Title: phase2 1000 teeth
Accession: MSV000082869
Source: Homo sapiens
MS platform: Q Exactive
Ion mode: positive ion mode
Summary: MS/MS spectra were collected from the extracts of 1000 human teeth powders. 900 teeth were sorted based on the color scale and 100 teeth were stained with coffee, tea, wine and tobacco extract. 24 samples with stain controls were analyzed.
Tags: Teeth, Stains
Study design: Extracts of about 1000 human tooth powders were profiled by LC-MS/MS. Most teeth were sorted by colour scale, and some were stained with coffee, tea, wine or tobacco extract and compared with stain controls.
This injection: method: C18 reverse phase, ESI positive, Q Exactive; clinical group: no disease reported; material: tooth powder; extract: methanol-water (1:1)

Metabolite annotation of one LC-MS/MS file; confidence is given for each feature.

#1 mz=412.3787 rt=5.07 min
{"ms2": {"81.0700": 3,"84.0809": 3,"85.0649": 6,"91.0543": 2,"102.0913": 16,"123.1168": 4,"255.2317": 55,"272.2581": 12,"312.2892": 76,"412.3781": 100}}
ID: Ion C25H50NO3+, likely [M+H]+ of C25H49NO3; structure open. Confidence 0.90.
Peak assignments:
84.0809 = C5H10N+
85.0649 = C5H9O+
102.0913 = C5H12NO+
123.1168 = C9H15+
255.2317 = C16H31O2+ (loss of C9H19NO)
272.2581 = C16H34NO2+ (loss of C9H16O)
312.2892 = C19H38NO2+ (loss of C6H12O)
412.3781 = C25H50NO3+ precursor
Structure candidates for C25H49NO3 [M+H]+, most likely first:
CCCCCCCCCCCCCC(=O)OCCN1C(C)(C)CC(O)CC1(C)C (in silico), p=0.18
not listed, p=0.82

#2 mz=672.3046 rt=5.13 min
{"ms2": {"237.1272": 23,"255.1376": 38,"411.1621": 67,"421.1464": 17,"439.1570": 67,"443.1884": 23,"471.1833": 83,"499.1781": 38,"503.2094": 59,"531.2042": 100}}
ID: Not annotated.

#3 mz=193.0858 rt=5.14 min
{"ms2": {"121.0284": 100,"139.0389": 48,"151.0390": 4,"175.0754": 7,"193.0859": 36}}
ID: The ion is C11H13O3+. Confidence 1.00.
Peak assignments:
121.0284 = C7H5O2+ (loss of C4H8O)
139.0389 = C7H7O3+ (loss of C4H6)
151.0390 = C8H7O3+ (loss of C3H6)
175.0754 = C11H11O2+ (loss of H2O)
193.0859 = C11H13O3+ precursor

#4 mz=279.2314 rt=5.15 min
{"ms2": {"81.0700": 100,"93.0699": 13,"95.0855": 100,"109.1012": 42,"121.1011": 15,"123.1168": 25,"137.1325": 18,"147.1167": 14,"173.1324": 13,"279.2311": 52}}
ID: C18H30O2, seen as [M+H]+: FA 18:3.
Peak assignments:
81.0700 = C6H9+ (loss of C12H22O2)
93.0699 = C7H9+ (loss of C11H22O2)
95.0855 = C7H11+ (loss of C11H20O2)
109.1012 = C8H13+ (loss of C10H18O2)
121.1011 = C9H13+ (loss of C9H18O2)
123.1168 = C9H15+ (loss of C9H16O2)
137.1325 = C10H17+ (loss of C8H14O2)
147.1167 = C11H15+ (loss of C7H16O2)
279.2311 = C18H31O2+ precursor

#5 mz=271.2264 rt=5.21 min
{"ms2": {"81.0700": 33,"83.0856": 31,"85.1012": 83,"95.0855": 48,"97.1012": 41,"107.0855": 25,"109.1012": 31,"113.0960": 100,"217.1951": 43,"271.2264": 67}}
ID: The ion is C16H31O3+. Confidence 1.00.
Peak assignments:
81.0700 = C6H9+ (loss of C10H22O3)
83.0856 = C6H11+ (loss of C10H20O3)
85.1012 = C6H13+ (loss of C10H18O3)
95.0855 = C7H11+ (loss of C9H20O3)
97.1012 = C7H13+ (loss of C9H18O3)
107.0855 = C8H11+ (loss of C8H20O3)
109.1012 = C8H13+ (loss of C8H18O3)
113.0960 = C7H13O+ (loss of C9H18O2)
217.1951 = C16H25+ (loss of 3 H2O)
271.2264 = C16H31O3+ precursor

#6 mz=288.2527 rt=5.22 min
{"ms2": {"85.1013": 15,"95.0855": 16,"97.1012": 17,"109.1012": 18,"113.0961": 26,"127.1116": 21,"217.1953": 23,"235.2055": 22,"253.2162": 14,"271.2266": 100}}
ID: The ion is C16H34NO3+. Class: Fatty Acyls. Confidence 0.99.
Peak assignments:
85.1013 = C6H13+
95.0855 = C7H11+ (loss of C9H23NO3)
97.1012 = C7H13+ (loss of C9H21NO3)
109.1012 = C8H13+ (loss of C8H21NO3)
113.0961 = C7H13O+ (loss of C9H21NO2)
127.1116 = C8H15O+ (loss of C8H19NO2)
217.1953 = C16H25+ (loss of H9NO3)
235.2055 = C16H27O+ (loss of 2 H2O + NH3)
253.2162 = C16H29O2+ (loss of H2O + NH3)
271.2266 = C16H31O3+ (loss of NH3)

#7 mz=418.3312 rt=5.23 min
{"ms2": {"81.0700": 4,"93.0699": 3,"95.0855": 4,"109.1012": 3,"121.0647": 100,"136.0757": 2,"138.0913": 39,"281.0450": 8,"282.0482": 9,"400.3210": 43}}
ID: Ion C26H44NO3+, likely [M+H]+ of C26H43NO3; structure open. Confidence 0.81.
Peak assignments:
95.0855 = C7H11+
121.0647 = C8H9O+
138.0913 = C8H12NO+
400.3210 = C26H42NO2+ (loss of H2O)

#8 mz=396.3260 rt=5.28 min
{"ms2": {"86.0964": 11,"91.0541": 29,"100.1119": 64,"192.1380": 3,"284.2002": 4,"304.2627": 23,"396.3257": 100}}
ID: Ion C27H42NO+, likely [M]+ of C27H42NO; structure open. Confidence 0.95.
Peak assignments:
86.0964 = C5H12N+
91.0541 = C7H7+
100.1119 = C6H14N+
284.2002 = C19H26NO+ (loss of C8H16)
304.2627 = C20H34NO+ (loss of C7H8)
396.3257 = C27H42NO+ precursor
Structure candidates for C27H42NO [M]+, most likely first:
CC[N+](CC)(CCOc1ccc(C(C)(C)CC(C)(C)C)cc1)Cc1ccccc1, p=0.50
octafonium, CC[N+](CC)(CCOc1ccc(CC(C)(C)CC(C)C)cc1)Cc1ccccc1, p=0.23
not listed, p=0.27

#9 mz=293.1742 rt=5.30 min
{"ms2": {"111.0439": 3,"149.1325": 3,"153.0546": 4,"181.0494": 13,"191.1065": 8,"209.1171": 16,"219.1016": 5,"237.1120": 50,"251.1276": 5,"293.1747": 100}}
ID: The ion is C17H25O4+. Confidence 0.99.
Peak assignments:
111.0439 = C6H7O2+ (loss of C11H18O2)
149.1325 = C11H17+ (loss of C6H8O4)
153.0546 = C8H9O3+ (loss of C9H16O)
181.0494 = C9H9O4+ (loss of C8H16)
191.1065 = C12H15O2+ (loss of C5H10O2)
209.1171 = C12H17O3+ (loss of C5H8O)
219.1016 = C13H15O3+ (loss of C4H10O)
237.1120 = C13H17O4+ (loss of C4H8)
251.1276 = C14H19O4+ (loss of C3H6)
293.1747 = C17H25O4+ precursor

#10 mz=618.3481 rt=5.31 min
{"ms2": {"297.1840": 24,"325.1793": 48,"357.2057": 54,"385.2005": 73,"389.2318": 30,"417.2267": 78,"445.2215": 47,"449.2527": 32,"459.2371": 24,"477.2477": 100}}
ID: Not annotated.

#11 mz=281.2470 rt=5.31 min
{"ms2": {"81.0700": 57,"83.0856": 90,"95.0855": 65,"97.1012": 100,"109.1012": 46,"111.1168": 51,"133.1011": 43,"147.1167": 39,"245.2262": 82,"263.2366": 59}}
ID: The ion is C18H33O2+. Class: Fatty Acyls. Confidence 1.00.
Peak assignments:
81.0700 = C6H9+
83.0856 = C6H11+ (loss of C12H22O2)
95.0855 = C7H11+ (loss of C11H22O2)
97.1012 = C7H13+ (loss of C11H20O2)
109.1012 = C8H13+ (loss of C10H20O2)
111.1168 = C8H15+ (loss of C10H18O2)
133.1011 = C10H13+ (loss of C8H20O2)
147.1167 = C11H15+ (loss of C7H18O2)
245.2262 = C18H29+ (loss of 2 H2O)
263.2366 = C18H31O+ (loss of H2O)

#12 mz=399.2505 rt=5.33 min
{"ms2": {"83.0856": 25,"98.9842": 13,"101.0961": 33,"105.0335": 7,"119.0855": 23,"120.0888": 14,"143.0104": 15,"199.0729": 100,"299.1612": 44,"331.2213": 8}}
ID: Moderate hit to Tri(butoxyethyl)phosphate, C(COP(=O)(OCCOCCCC)OCCOCCCC)OCCCC; C18H39O7P as [M+H]+. The formula is firmer than the structure.
Peak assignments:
83.0856 = C6H11+
98.9842 = H4O4P+
101.0961 = C6H13O+
143.0104 = C2H8O5P+
199.0729 = C6H16O5P+
299.1612 = C12H28O6P+ (loss of C6H12O)

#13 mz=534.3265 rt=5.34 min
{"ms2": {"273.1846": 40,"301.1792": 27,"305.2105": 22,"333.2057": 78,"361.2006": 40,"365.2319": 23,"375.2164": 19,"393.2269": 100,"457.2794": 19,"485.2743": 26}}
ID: Unassigned.

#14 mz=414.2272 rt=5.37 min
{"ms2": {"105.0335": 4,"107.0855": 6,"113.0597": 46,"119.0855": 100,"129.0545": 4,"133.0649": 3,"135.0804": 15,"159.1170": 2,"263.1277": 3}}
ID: The ion is C24H32NO5+. Confidence 0.94.
Peak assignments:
107.0855 = C8H11+
113.0597 = C6H9O2+
119.0855 = C9H11+
129.0545 = C6H9O3+
135.0804 = C9H11O+

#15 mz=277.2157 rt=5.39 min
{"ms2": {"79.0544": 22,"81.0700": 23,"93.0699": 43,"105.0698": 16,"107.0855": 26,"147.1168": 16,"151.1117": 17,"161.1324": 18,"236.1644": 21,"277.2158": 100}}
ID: The ion is C18H29O2+. Confidence 1.00.
Peak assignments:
79.0544 = C6H7+ (loss of C12H22O2)
81.0700 = C6H9+ (loss of C12H20O2)
93.0699 = C7H9+ (loss of C11H20O2)
105.0698 = C8H9+ (loss of C10H20O2)
107.0855 = C8H11+ (loss of C10H18O2)
147.1168 = C11H15+ (loss of C7H14O2)
151.1117 = C10H15O+ (loss of C8H14O)
161.1324 = C12H17+ (loss of C6H12O2)
277.2158 = C18H29O2+ precursor

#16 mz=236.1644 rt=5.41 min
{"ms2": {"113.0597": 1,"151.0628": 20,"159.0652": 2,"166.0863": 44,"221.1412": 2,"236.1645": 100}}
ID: The ion is C14H22NO2+. Confidence 1.00.
Peak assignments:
151.0628 = C8H9NO2+•
166.0863 = C9H12NO2+ (loss of C5H10)
236.1645 = C14H22NO2+ precursor

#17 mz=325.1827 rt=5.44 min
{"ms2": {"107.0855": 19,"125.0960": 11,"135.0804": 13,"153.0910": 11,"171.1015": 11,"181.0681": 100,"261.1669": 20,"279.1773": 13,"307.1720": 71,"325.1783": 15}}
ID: The ion is C18H29O3S+. Confidence 0.98.
Peak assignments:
107.0855 = C8H11+
125.0960 = C8H13O+
135.0804 = C9H11O+ (loss of C9H18O2S)
153.0910 = C9H13O2+ (loss of C9H16OS)
171.1015 = C9H15O3+ (loss of C9H14S)
181.0681 = C10H13OS+ (loss of C8H16O2)
261.1669 = C17H25S+ (loss of CH2O2 + H2O)
279.1773 = C17H27OS+ (loss of CH2O2)
307.1720 = C18H27O2S+ (loss of H2O)

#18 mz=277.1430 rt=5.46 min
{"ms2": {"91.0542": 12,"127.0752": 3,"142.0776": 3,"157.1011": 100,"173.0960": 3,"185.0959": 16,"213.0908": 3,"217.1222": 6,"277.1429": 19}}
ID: The ion is C16H21O4+. Confidence 0.99.
Peak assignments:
91.0542 = C7H7+ (loss of C9H14O4)
157.1011 = C12H13+ (loss of C4H8O4)
185.0959 = C13H13O+ (loss of C3H8O3)
217.1222 = C14H17O2+ (loss of C2H4O2)
277.1429 = C16H21O4+ precursor

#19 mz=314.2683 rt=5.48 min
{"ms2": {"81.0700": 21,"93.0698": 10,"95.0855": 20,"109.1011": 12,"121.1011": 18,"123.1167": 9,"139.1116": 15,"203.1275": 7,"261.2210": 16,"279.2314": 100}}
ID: The ion is C18H36NO3+. Confidence 1.00.
Peak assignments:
81.0700 = C6H9+
93.0698 = C7H9+
95.0855 = C7H11+
109.1011 = C8H13+
121.1011 = C9H13+ (loss of C9H23NO3)
123.1167 = C9H15+ (loss of C9H21NO3)
139.1116 = C9H15O+ (loss of C9H21NO2)
261.2210 = C18H29O+ (loss of 2 H2O + NH3)
279.2314 = C18H31O2+ (loss of H2O + NH3)

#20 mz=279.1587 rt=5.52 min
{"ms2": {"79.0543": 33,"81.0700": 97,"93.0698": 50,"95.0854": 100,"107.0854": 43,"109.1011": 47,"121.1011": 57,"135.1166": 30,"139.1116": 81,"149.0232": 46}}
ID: Ion C16H23O4+, likely [M+H]+ of C16H22O4; structure open. Confidence 0.94.
Peak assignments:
79.0543 = C6H7+
81.0700 = C6H9+ (loss of C10H14O4)
93.0698 = C7H9+ (loss of C9H14O4)
95.0854 = C7H11+ (loss of C9H12O4)
107.0854 = C8H11+ (loss of C8H12O4)
109.1011 = C8H13+ (loss of C8H10O4)
121.1011 = C9H13+ (loss of C7H10O4)
135.1166 = C10H15+ (loss of C6H8O4)
139.1116 = C9H15O+ (loss of C7H8O3)
149.0232 = C8H5O3+ (loss of C8H18O)

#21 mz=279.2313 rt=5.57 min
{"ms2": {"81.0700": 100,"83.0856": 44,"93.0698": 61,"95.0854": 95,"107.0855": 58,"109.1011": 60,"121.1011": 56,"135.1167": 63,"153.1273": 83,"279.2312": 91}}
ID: The ion is C18H31O2+. Confidence 1.00.
Peak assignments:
81.0700 = C6H9+ (loss of C12H22O2)
83.0856 = C6H11+ (loss of C12H20O2)
93.0698 = C7H9+ (loss of C11H22O2)
95.0854 = C7H11+ (loss of C11H20O2)
107.0855 = C8H11+ (loss of C10H20O2)
109.1011 = C8H13+ (loss of C10H18O2)
121.1011 = C9H13+ (loss of C9H18O2)
135.1167 = C10H15+ (loss of C8H16O2)
153.1273 = C10H17O+ (loss of C8H14O)
279.2312 = C18H31O2+ precursor

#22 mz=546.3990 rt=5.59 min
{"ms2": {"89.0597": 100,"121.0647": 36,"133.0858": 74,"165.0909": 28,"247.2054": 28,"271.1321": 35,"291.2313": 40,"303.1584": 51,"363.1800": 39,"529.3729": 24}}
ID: Ion C29H56NO8+, likely [M+NH4]+ of C29H52O8; structure open. Confidence 1.00.
Peak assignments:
121.0647 = C8H9O+
165.0909 = C10H13O2+
247.2054 = C17H27O+
271.1321 = C17H19O3+
291.2313 = C19H31O2+
529.3729 = C29H53O8+ (loss of NH3)
Structure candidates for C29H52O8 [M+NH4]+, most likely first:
CCCCCCCCCc1ccc(OCCOCCOCCOCCOCCOCCOCCO)cc1, p=0.44
CCCCCCC(C)(C)c1ccc(OCCOCCOCCOCCOCCOCCOCCO)cc1, p=0.15
CCCCCCCCCc1ccccc1OCCOCCOCCOCCOCCOCCOCCO, p=0.07
CCC(C)CCC(CC)c1ccc(OCCOCCOCCOCCOCCOCCOCCO)cc1, p=0.04
not listed, p=0.30

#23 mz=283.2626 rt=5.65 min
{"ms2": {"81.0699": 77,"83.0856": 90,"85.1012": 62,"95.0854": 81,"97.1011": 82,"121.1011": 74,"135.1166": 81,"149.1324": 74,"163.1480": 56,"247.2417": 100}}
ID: The ion is C18H35O2+. Confidence 1.00.
Peak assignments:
81.0699 = C6H9+
83.0856 = C6H11+
85.1012 = C6H13+ (loss of C12H22O2)
95.0854 = C7H11+ (loss of C11H24O2)
97.1011 = C7H13+ (loss of C11H22O2)
121.1011 = C9H13+ (loss of C9H22O2)
135.1166 = C10H15+ (loss of C8H20O2)
149.1324 = C11H17+ (loss of C7H18O2)
247.2417 = C18H31+ (loss of 2 H2O)

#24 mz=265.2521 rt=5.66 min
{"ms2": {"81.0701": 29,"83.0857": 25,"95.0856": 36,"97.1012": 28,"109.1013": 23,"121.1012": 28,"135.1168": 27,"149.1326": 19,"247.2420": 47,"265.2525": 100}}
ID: The ion is C18H33O+. Confidence 1.00.
Peak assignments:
81.0701 = C6H9+ (loss of C12H24O)
83.0857 = C6H11+ (loss of C12H22O)
95.0856 = C7H11+ (loss of C11H22O)
97.1012 = C7H13+ (loss of C11H20O)
109.1013 = C8H13+ (loss of C10H20O)
121.1012 = C9H13+ (loss of C9H20O)
135.1168 = C10H15+ (loss of C8H18O)
149.1326 = C11H17+ (loss of C7H16O)
247.2420 = C18H31+ (loss of H2O)
265.2525 = C18H33O+ precursor

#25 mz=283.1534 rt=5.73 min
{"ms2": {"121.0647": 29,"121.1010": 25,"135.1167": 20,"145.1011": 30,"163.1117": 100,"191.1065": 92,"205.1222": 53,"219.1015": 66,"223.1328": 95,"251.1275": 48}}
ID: The ion is C15H23O5+. Confidence 1.00.
Peak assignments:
121.0647 = C8H9O+ (loss of C7H14O4)
121.1010 = C9H13+ (loss of C6H10O5)
135.1167 = C10H15+ (loss of C5H8O5)
145.1011 = C11H13+ (loss of C4H10O5)
163.1117 = C11H15O+ (loss of C4H8O4)
191.1065 = C12H15O2+ (loss of C3H8O3)
205.1222 = C13H17O2+ (loss of C2H6O3)
219.1015 = C13H15O3+ (loss of C2H8O2)
223.1328 = C13H19O3+ (loss of C2H4O2)
251.1275 = C14H19O4+ (loss of CH4O)

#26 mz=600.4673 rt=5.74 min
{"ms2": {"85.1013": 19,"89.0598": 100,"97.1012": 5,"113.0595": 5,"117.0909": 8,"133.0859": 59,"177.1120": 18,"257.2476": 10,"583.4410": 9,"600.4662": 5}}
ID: Ion C30H66NO10+, likely [M+NH4]+ of C30H62O10; structure open. Class: Organooxygen compounds. Confidence 0.97.
Peak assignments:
85.1013 = C6H13+
89.0598 = C4H9O2+
97.1012 = C7H13+
113.0595 = C6H9O2+
117.0909 = C6H13O2+
133.0859 = C6H13O3+
177.1120 = C8H17O4+
257.2476 = C16H33O2+
583.4410 = C30H63O10+ (loss of NH3)
600.4662 = C30H66NO10+ precursor
Structure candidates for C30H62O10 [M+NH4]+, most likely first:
CCCCCCCCCCOCC(C)OCC(C)OCCOCCOCCOCCOCCOCCOCCO, p=0.51
Polidocanol, CCCCCCCCCCCCOCCOCCOCCOCCOCCOCCOCCOCCOCCO, p=0.03
not listed, p=0.46

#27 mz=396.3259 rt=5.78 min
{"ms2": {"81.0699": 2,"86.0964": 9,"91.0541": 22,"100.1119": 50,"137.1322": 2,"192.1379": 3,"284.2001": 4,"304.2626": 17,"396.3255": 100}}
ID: Ion C27H42NO+, likely [M]+ of C27H42NO; structure open. Confidence 0.95.
Peak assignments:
86.0964 = C5H12N+
91.0541 = C7H7+
100.1119 = C6H14N+
192.1379 = C12H18NO+
284.2001 = C19H26NO+ (loss of C8H16)
304.2626 = C20H34NO+ (loss of C7H8)
396.3255 = C27H42NO+ precursor
Structure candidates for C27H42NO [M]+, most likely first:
CC[N+](CC)(CCOc1ccc(C(C)(C)CC(C)(C)C)cc1)Cc1ccccc1, p=0.50
octafonium, CC[N+](CC)(CCOc1ccc(CC(C)(C)CC(C)C)cc1)Cc1ccccc1, p=0.23
not listed, p=0.27

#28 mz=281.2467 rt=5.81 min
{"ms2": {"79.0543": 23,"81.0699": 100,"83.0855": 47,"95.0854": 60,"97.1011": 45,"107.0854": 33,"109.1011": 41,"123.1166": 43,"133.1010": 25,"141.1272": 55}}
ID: The ion is C18H33O2+. Confidence 1.00.
Peak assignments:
79.0543 = C6H7+
81.0699 = C6H9+
83.0855 = C6H11+ (loss of C12H22O2)
95.0854 = C7H11+ (loss of C11H22O2)
97.1011 = C7H13+ (loss of C11H20O2)
107.0854 = C8H11+ (loss of C10H22O2)
109.1011 = C8H13+ (loss of C10H20O2)
123.1166 = C9H15+ (loss of C9H18O2)
133.1010 = C10H13+ (loss of C8H20O2)
141.1272 = C9H17O+ (loss of C9H16O)

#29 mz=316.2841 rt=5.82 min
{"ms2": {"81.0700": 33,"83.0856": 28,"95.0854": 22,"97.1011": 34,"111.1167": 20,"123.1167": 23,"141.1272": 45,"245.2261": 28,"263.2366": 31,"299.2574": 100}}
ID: The ion is C18H38NO3+. Confidence 1.00.
Peak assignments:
81.0700 = C6H9+
83.0856 = C6H11+
95.0854 = C7H11+
97.1011 = C7H13+
111.1167 = C8H15+
123.1167 = C9H15+ (loss of C9H23NO3)
141.1272 = C9H17O+ (loss of C9H21NO2)
245.2261 = C18H29+ (loss of H9NO3)
263.2366 = C18H31O+ (loss of 2 H2O + NH3)
299.2574 = C18H35O3+ (loss of NH3)

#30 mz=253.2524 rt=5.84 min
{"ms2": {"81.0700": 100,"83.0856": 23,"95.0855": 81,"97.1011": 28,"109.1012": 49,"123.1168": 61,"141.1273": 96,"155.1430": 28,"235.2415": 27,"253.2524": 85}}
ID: The ion is C17H33O+. Confidence 1.00.
Peak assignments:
81.0700 = C6H9+ (loss of C11H24O)
83.0856 = C6H11+ (loss of C11H22O)
95.0855 = C7H11+ (loss of C10H22O)
97.1011 = C7H13+ (loss of C10H20O)
109.1012 = C8H13+ (loss of C9H20O)
123.1168 = C9H15+ (loss of C8H18O)
141.1273 = C9H17O+ (loss of C8H16)
155.1430 = C10H19O+ (loss of C7H14)
235.2415 = C17H31+ (loss of H2O)
253.2524 = C17H33O+ precursor
